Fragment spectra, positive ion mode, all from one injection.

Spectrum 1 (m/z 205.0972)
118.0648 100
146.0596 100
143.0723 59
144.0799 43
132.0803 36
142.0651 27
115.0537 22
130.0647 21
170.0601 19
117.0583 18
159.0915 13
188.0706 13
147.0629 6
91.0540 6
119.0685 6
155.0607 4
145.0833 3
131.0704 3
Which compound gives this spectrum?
Putatively Tryptophan (C11H12N2O2, [M+H]+): NC(Cc1c[nH]c2ccccc12)C(=O)O. Retention 0.9 min.
Peak assignments: m/z 188.0706 C11H10NO2+ loss of NH3 | m/z 170.0601 C11H8NO+ loss of H2O + NH3 | m/z 159.0915 C10H11N2+ tryptophan immonium | m/z 146.0596 C9H8NO+ loss of C2H5NO | m/z 144.0799 C10H10N+ loss of CH3NO2 | m/z 143.0723 C10H9N+• | m/z 142.0651 C10H8N+ loss of CH5NO2 | m/z 132.0803 C9H10N+ (piece *Cc1c[nH]c2ccccc12) | m/z 130.0647 C9H8N+ indolylmethyl (quinolinium) | m/z 118.0648 C8H8N+ (piece *c1c[nH]c2ccccc12) | m/z 115.0537 C9H7+ loss of C2H6N2O2 | m/z 91.0540 C7H7+

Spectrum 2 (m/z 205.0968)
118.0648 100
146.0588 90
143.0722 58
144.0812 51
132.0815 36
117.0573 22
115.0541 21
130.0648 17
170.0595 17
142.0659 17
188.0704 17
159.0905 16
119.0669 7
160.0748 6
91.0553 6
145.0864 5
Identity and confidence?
C11H12N2O2, seen as [M+H]+. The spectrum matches Tryptophan, NC(Cc1c[nH]c2ccccc12)C(=O)O (MSI level 2). Retention 1.1 min.
Peak assignments: m/z 188.0704 C11H10NO2+ loss of NH3 | m/z 170.0595 C11H8NO+ loss of H2O + NH3 | m/z 159.0905 C10H11N2+ tryptophan immonium | m/z 146.0588 C9H8NO+ loss of C2H5NO | m/z 144.0812 C10H10N+ loss of CH3NO2 | m/z 143.0722 C10H9N+• | m/z 130.0648 C9H8N+ indolylmethyl (quinolinium) | m/z 118.0648 C8H8N+ (piece *c1c[nH]c2ccccc12) | m/z 117.0573 C8H7N+• | m/z 115.0541 C9H7+ loss of C2H6N2O2

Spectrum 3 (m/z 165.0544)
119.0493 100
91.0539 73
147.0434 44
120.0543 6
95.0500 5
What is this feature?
The ion is C9H9O3+. (p = 1.00). Retention 2.0 min.
Peak assignments: m/z 147.0434 C9H7O2+ loss of H2O | m/z 119.0493 C8H7O+ loss of CH2O2 | m/z 91.0539 C7H7+ loss of C2H2O3

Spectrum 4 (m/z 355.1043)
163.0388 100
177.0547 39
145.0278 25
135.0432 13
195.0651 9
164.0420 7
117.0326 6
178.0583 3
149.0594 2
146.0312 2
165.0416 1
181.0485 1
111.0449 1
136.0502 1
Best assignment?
Formula C16H18O9, ion [M+H]+. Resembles Chlorogenic Acid (O=C(C=Cc1ccc(O)c(O)c1)OC1CC(O)(C(=O)O)CC(O)C1O) but not peak for peak; possibly an isomer. The spectrum does not separate it from Cryptochlorogenic acid (O=C(C=Cc1ccc(O)c(O)c1)OC1C(O)CC(O)(C(=O)O)CC1O). Retention 2.1 min.
Peak assignments: m/z 163.0388 C9H7O3+ | m/z 145.0278 C9H5O2+ | m/z 135.0432 C8H7O2+ | m/z 117.0326 C8H5O+

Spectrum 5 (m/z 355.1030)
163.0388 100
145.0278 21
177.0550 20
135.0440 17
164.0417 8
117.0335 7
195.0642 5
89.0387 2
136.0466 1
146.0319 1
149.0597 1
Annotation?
Putatively Chlorogenic Acid (C16H18O9, [M+H]+): O(C(=O)C=Cc1ccc(O)c(O)c1)C1CC(O)(C(=O)O)CC(O)C1O Alternative with the same formula: Cryptochlorogenic acid (O=C(C=Cc1ccc(O)c(O)c1)OC1C(O)CC(O)(C(=O)O)CC1O). Retention 2.1 min.
Peak assignments: m/z 163.0388 C9H7O3+ | m/z 145.0278 C9H5O2+ | m/z 135.0440 C8H7O2+ | m/z 117.0335 C8H5O+ | m/z 89.0387 C7H5+

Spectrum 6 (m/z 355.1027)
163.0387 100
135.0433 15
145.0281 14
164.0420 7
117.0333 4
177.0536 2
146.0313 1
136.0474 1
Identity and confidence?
Neutral formula C16H18O9 ([M+H]+); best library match Chlorogenic Acid, SMILES O=C(C=Cc1ccc(O)c(O)c1)OC1CC(O)(C(=O)O)CC(O)C1O. The spectrum does not separate it from Cryptochlorogenic acid (O=C(C=Cc1ccc(O)c(O)c1)OC1C(O)CC(O)(C(=O)O)CC1O). Retention 2.2 min.
Peak assignments: m/z 163.0387 C9H7O3+ | m/z 145.0281 C9H5O2+ | m/z 135.0433 C8H7O2+ | m/z 117.0333 C8H5O+

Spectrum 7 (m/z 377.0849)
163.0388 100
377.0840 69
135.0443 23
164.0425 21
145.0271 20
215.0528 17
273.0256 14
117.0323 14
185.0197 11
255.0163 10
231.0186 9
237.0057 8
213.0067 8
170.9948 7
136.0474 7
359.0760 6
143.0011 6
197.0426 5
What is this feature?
[M+Na]+ of C16H18O9: Chlorogenic Acid, O=C(C=Cc1ccc(O)c(O)c1)OC1CC(O)(C(=O)O)CC(O)C1O, or an isomer much like it. (p = 0.97). Retention 2.2 min.
Chance of each structure for C16H18O9 [M+Na]+: Chlorogenic Acid, O=C(C=Cc1ccc(O)c(O)c1)OC1CC(O)(C(=O)O)CC(O)C1O (48%) | Cryptochlorogenic acid, O=C(C=Cc1ccc(O)c(O)c1)OC1C(O)CC(O)(C(=O)O)CC1O (13%) | 1-Caffeoylquinic acid, O=C(C=Cc1ccc(O)c(O)c1)OC1(C(=O)O)CC(O)C(O)C(O)C1 (5%) | other (34%)
Peak assignments: m/z 377.0840 C16H18NaO9+ precursor | m/z 215.0528 C7H12NaO6+ | m/z 197.0426 C7H10NaO5+ | m/z 185.0197 C9H6NaO3+ | m/z 163.0388 C9H7O3+ | m/z 145.0271 C9H5O2+ | m/z 135.0443 C8H7O2+ | m/z 117.0323 C8H5O+

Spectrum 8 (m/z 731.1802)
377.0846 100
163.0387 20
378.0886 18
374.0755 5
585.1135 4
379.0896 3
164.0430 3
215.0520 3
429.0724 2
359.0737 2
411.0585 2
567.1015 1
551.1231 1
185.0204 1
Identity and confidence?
The ion is C32H36NaO18+. (p = 1.00). Retention 2.2 min.
Peak assignments: m/z 163.0387 C9H7O3+

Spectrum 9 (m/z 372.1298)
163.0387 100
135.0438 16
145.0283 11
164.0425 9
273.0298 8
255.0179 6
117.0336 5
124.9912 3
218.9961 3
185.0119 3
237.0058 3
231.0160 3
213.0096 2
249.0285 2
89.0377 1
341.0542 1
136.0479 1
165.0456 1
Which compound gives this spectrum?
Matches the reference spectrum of Chlorogenic Acid. Formula C16H18O9, ion [M+NH4]+, structure O=C(C=Cc1ccc(O)c(O)c1)OC1CC(O)(C(=O)O)CC(O)C1O. Retention 2.3 min.
Peak assignments: m/z 163.0387 C9H7O3+ caffeoyl acylium | m/z 145.0283 C9H5O2+ | m/z 135.0438 C8H7O2+ (piece *C=Cc1ccc(O)c(O)c1) | m/z 117.0336 C8H5O+ | m/z 89.0377 C7H5+

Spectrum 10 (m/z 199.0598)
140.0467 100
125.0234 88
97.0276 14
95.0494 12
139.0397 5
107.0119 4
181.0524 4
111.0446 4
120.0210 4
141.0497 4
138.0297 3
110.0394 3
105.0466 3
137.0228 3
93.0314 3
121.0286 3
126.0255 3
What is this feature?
Tentative: Syringic acid (C9H10O5, [M+H]+), c1(OC)cc(C(=O)O)cc(OC)c1O, or a close isomer. Retention 2.8 min.
Peak assignments: m/z 140.0467 C7H8O3+• | m/z 125.0234 C6H5O3+ loss of C3H6O2 | m/z 121.0286 C7H5O2+ loss of C2H6O3 | m/z 111.0446 C6H7O2+ loss of C3H4O3 | m/z 97.0276 C5H5O2+ | m/z 95.0494 C6H7O+

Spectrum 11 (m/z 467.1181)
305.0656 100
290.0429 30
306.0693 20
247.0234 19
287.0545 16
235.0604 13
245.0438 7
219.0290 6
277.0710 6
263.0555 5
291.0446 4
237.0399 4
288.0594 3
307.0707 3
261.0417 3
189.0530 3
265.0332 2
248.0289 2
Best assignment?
Ion C21H23O12+, likely [M+H]+ of C21H22O12; structure open. (p = 0.96). Retention 3.0 min.
Peak assignments: m/z 305.0656 C15H13O7+ | m/z 290.0429 C14H10O7+• | m/z 287.0545 C15H11O6+ | m/z 277.0710 C14H13O6+ | m/z 263.0555 C13H11O6+ | m/z 247.0234 C12H7O6+ | m/z 245.0438 C13H9O5+ | m/z 235.0604 C12H11O5+ | m/z 219.0290 C11H7O5+

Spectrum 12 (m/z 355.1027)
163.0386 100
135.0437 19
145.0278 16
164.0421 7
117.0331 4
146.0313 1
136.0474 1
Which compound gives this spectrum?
[M+H]+ of Chlorogenic Acid (C16H18O9); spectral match. O=C(C=Cc1ccc(O)c(O)c1)OC1CC(O)(C(=O)O)CC(O)C1O Ambiguous: Cryptochlorogenic acid (O=C(C=Cc1ccc(O)c(O)c1)OC1C(O)CC(O)(C(=O)O)CC1O) fits too. Retention 3.1 min.
Peak assignments: m/z 163.0386 C9H7O3+ | m/z 145.0278 C9H5O2+ | m/z 135.0437 C8H7O2+ | m/z 117.0331 C8H5O+

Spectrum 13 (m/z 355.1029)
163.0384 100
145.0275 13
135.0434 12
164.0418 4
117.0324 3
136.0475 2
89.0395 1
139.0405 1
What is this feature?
Chlorogenic Acid, C16H18O9, [M+H]+, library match (level 2). SMILES O=C(C=Cc1ccc(O)c(O)c1)OC1CC(O)(C(=O)O)CC(O)C1O Ambiguous: Cryptochlorogenic acid (O=C(C=Cc1ccc(O)c(O)c1)OC1C(O)CC(O)(C(=O)O)CC1O) fits too. Retention 3.1 min.
Peak assignments: m/z 163.0384 C9H7O3+ | m/z 145.0275 C9H5O2+ | m/z 135.0434 C8H7O2+ | m/z 117.0324 C8H5O+

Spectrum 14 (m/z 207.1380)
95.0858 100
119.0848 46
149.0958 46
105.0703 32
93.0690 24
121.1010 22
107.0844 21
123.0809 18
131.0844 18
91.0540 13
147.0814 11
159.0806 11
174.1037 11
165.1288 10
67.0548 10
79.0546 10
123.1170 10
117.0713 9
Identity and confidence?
The ion is C13H19O2+. (p = 1.00). Retention 3.2 min.
Peak assignments: m/z 174.1037 C12H14O+• | m/z 159.0806 C11H11O+ loss of C2H8O | m/z 149.0958 C10H13O+ loss of C3H6O | m/z 131.0844 C10H11+ loss of C3H8O2 | m/z 123.1170 C9H15+ loss of C4H4O2 | m/z 123.0809 C8H11O+ loss of C5H8O | m/z 121.1010 C9H13+ loss of C4H6O2 | m/z 119.0848 C9H11+ loss of C4H8O2 | m/z 107.0844 C8H11+ | m/z 105.0703 C8H9+ | m/z 95.0858 C7H11+ | m/z 93.0690 C7H9+ | m/z 91.0540 C7H7+ | m/z 79.0546 C6H7+ | m/z 67.0548 C5H7+

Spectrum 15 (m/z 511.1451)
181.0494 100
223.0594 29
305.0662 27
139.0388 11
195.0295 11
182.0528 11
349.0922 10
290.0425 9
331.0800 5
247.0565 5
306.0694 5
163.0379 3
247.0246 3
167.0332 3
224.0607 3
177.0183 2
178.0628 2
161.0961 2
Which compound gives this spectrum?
Ion C23H27O13+, likely [M+H]+ of C23H26O13; structure open. (p = 0.96). Retention 3.6 min.
Chance of each structure for C23H26O13 [M+H]+: COc1cc(C(=O)C(=Cc2c(O)cc(O)cc2O)OC2OC(CO)C(O)C(O)C2O)cc(OC)c1O (10%) | other (90%)
Peak assignments: m/z 349.0922 C17H17O8+ | m/z 331.0800 C17H15O7+ | m/z 305.0662 C15H13O7+ | m/z 223.0594 C11H11O5+ | m/z 181.0494 C9H9O4+ | m/z 139.0388 C7H7O3+

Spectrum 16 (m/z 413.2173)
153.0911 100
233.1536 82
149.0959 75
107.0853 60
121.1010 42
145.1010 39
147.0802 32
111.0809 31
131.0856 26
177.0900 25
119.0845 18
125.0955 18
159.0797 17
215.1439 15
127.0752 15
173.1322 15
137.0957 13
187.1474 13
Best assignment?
Best formula C21H32O8 as [M+H]+; not identified further. Retention 3.9 min.
Peak assignments: m/z 233.1536 C15H21O2+ | m/z 187.1474 C14H19+ | m/z 177.0900 C11H13O2+ | m/z 173.1322 C13H17+ | m/z 159.0797 C11H11O+ | m/z 153.0911 C9H13O2+ | m/z 149.0959 C10H13O+ | m/z 147.0802 C10H11O+ | m/z 145.1010 C11H13+ | m/z 137.0957 C9H13O+ | m/z 131.0856 C10H11+ | m/z 127.0752 C7H11O2+ | m/z 125.0955 C8H13O+ | m/z 121.1010 C9H13+ | m/z 119.0845 C9H11+ | m/z 111.0809 C7H11O+ | m/z 107.0853 C8H11+

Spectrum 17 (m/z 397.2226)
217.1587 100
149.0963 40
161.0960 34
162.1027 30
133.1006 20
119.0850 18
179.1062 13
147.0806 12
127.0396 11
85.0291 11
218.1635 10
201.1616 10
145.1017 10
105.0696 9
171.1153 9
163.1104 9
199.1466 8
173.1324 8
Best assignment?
The ion is C21H33O7+. (p = 1.00). Retention 4.1 min.
Peak assignments: m/z 217.1587 C15H21O+ | m/z 199.1466 C15H19+ | m/z 179.1062 C11H15O2+ | m/z 173.1324 C13H17+ | m/z 163.1104 C11H15O+ | m/z 162.1027 C11H14O+• | m/z 161.0960 C11H13O+ | m/z 149.0963 C10H13O+ | m/z 147.0806 C10H11O+ | m/z 145.1017 C11H13+ | m/z 133.1006 C10H13+ | m/z 127.0396 C6H7O3+ | m/z 119.0850 C9H11+ | m/z 105.0696 C8H9+ | m/z 85.0291 C4H5O2+

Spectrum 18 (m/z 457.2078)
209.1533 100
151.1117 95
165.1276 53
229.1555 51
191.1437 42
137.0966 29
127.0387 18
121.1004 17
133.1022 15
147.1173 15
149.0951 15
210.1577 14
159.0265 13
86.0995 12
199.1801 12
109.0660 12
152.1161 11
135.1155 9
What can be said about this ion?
Ion C22H33O10+, likely [M+H]+ of C22H32O10; structure open. (p = 0.92). Retention 4.3 min.
Chance of each structure for C22H32O10 [M+H]+: CC1=CC(=O)CC(C)(C)C1C=CC(C)OC1OC(COC(=O)CC(=O)O)C(O)C(O)C1O (in silico) (15%) | other (85%)
Peak assignments: m/z 209.1533 C13H21O2+ | m/z 191.1437 C13H19O+ | m/z 165.1276 C11H17O+ | m/z 151.1117 C10H15O+ | m/z 149.0951 C10H13O+ | m/z 147.1173 C11H15+ | m/z 137.0966 C9H13O+ | m/z 135.1155 C10H15+ | m/z 127.0387 C6H7O3+ | m/z 121.1004 C9H13+

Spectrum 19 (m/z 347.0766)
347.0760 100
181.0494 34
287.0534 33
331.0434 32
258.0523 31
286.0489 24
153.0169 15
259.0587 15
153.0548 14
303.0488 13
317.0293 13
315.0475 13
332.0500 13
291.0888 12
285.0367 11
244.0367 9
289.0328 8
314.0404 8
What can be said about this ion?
[M+H]+ of C17H14O8. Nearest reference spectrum Syringetin, COc1cc(-c2oc3cc(O)cc(O)c3c(=O)c2O)cc(OC)c1O; the fit is partial, so an isomer is as likely. Retention 4.3 min.
Peak assignments: m/z 347.0760 C17H15O8+ precursor | m/z 332.0500 C16H12O8+• | m/z 331.0434 C16H11O8+ loss of CH4 | m/z 315.0475 C16H11O7+ loss of CH4O | m/z 314.0404 C16H10O7+• | m/z 303.0488 C15H11O7+ loss of C2H4O | m/z 287.0534 C15H11O6+ loss of C2H4O2 | m/z 259.0587 C14H11O5+ loss of C3H4O3 | m/z 258.0523 C14H10O5+• | m/z 181.0494 C9H9O4+ | m/z 153.0548 C8H9O3+ | m/z 153.0169 C7H5O4+

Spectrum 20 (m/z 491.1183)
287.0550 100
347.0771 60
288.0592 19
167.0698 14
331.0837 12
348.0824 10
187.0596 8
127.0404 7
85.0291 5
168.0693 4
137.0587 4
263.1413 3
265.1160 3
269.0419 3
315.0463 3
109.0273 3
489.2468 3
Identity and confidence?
Ion C23H23O12+, likely [M+H]+ of C23H22O12; structure open. Likely class: Flavonoids. (p = 0.97). Retention 4.4 min.
Peak assignments: m/z 347.0771 C17H15O8+ | m/z 287.0550 C15H11O6+ | m/z 187.0596 C8H11O5+ | m/z 167.0698 C9H11O3+ | m/z 85.0291 C4H5O2+

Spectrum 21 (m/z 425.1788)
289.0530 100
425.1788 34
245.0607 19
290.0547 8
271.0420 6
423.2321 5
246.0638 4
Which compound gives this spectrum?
Ion C19H30NaO9+, likely [M+Na]+ of C19H30O9; structure open. (p = 0.98). Retention 4.8 min.
Chance of each structure for C19H30O9 [M+Na]+: C=CC(C)(CCC=C(C)C)OC1OC(COC(=O)CC(=O)O)C(O)C(O)C1O (30%) | CC(C)=CCCC(C)=CCOC1OC(COC(=O)CC(=O)O)C(O)C(O)C1O (26%) | other (44%)
Peak assignments: m/z 425.1788 C19H30NaO9+ precursor | m/z 271.0420 C9H12NaO8+

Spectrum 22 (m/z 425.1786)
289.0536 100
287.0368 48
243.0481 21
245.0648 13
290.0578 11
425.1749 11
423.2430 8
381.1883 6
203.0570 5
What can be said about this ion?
Ion C19H30NaO9+, likely [M+Na]+ of C19H30O9; structure open. (p = 0.97). Retention 5.0 min.
Chance of each structure for C19H30O9 [M+Na]+: C=CC(C)(CCC=C(C)C)OC1OC(COC(=O)CC(=O)O)C(O)C(O)C1O (49%) | CC(C)=CCCC(C)=CCOC1OC(COC(=O)CC(=O)O)C(O)C(O)C1O (18%) | other (33%)
Peak assignments: m/z 425.1749 C19H30NaO9+ precursor | m/z 381.1883 C18H30NaO7+ loss of CO2 | m/z 287.0368 C9H12NaO9+ | m/z 245.0648 C10H13O7+

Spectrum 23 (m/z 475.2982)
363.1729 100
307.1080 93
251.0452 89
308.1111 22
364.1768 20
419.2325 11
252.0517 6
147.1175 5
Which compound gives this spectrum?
Ion C28H44O4P+, likely [M+H]+ of C28H43O4P; structure open. (p = 0.90). Retention 8.1 min.
Chance of each structure for C28H43O4P [M+H]+: bis(2,4-ditert-butylphenyl) hydrogen phosphate, CC(C)(C)c1ccc(OP(=O)(O)Oc2ccc(C(C)(C)C)cc2C(C)(C)C)c(C(C)(C)C)c1 (30%) | bis(2,6-ditert-butylphenyl) hydrogen phosphate, CC(C)(C)c1cccc(C(C)(C)C)c1OP(=O)(O)Oc1c(C(C)(C)C)cccc1C(C)(C)C (7%) | CC(C)(C)CC(C)(C)c1ccc(OP(=O)(O)Oc2ccc(C(C)(C)CC(C)(C)C)cc2)cc1 (4%) | bis(3,5-ditert-butylphenyl) hydrogen phosphate, CC(C)(C)c1cc(OP(=O)(O)Oc2cc(C(C)(C)C)cc(C(C)(C)C)c2)cc(C(C)(C)C)c1 (3%) | other (56%)
Peak assignments: m/z 419.2325 C24H36O4P+ loss of C4H8 | m/z 363.1729 C20H28O4P+ | m/z 307.1080 C16H20O4P+ | m/z 251.0452 C12H12O4P+

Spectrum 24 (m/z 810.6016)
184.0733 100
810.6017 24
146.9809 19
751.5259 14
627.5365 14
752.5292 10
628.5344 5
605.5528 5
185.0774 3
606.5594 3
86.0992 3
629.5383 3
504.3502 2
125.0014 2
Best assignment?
The ion is C44H86NNaO8P+. Likely class: Glycerophospholipids. (p = 0.95). Retention 8.3 min.
Peak assignments: m/z 810.6017 C44H86NNaO8P+ precursor | m/z 751.5259 C41H77NaO8P+ loss of C3H9N | m/z 627.5365 C41H71O4+ | m/z 146.9809 C2H5NaO4P+

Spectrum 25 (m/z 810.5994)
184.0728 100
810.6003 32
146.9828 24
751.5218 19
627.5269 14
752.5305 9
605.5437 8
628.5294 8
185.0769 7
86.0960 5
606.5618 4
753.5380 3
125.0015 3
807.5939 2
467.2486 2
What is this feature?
The ion is C44H86NNaO8P+. (p = 0.95). Retention 8.4 min.
Peak assignments: m/z 810.6003 C44H86NNaO8P+ precursor | m/z 751.5218 C41H77NaO8P+ loss of C3H9N | m/z 606.5618 C42H72NO+ | m/z 86.0960 C5H12N+

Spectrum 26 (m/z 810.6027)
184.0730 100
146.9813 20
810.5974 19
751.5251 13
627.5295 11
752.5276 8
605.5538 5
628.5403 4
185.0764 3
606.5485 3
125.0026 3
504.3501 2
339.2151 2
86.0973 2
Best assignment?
The ion is C44H86NNaO8P+. (p = 0.95). Retention 8.4 min.
Peak assignments: m/z 810.5974 C44H86NNaO8P+ precursor | m/z 751.5251 C41H77NaO8P+ loss of C3H9N | m/z 146.9813 C2H5NaO4P+

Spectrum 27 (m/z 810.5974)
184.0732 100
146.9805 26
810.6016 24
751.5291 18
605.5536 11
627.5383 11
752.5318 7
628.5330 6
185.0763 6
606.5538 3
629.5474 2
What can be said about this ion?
The ion is C44H86NNaO8P+. Likely class: Glycerophospholipids. (p = 0.95). Retention 8.5 min.
Peak assignments: m/z 810.6016 C44H86NNaO8P+ precursor | m/z 605.5536 C42H71NO+• | m/z 146.9805 C2H5NaO4P+

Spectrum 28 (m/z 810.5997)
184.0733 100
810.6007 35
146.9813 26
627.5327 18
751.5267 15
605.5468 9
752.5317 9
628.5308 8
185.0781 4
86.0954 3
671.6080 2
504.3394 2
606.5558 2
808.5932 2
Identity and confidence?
The ion is C44H86NNaO8P+. (p = 0.95). Retention 8.6 min.
Peak assignments: m/z 810.6007 C44H86NNaO8P+ precursor | m/z 751.5267 C41H77NaO8P+ loss of C3H9N | m/z 146.9813 C2H5NaO4P+

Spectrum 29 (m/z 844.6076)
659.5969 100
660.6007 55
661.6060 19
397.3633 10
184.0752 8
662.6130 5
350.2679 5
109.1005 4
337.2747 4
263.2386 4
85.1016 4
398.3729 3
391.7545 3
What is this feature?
Level 3: PS 40:2 | C46H86NO10P | [M+H]+. Retention 8.7 min.
Peak assignments: m/z 660.6007 C39H83NO4P+ | m/z 659.5969 C43H79O4+ | m/z 350.2679 C21H36NO3+ | m/z 109.1005 C8H13+

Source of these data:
Source given for the study: food metagenome
Acquired on: maXis
This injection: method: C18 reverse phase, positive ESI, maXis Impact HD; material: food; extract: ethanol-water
Project: GFOP - Food - Plate1-26;28
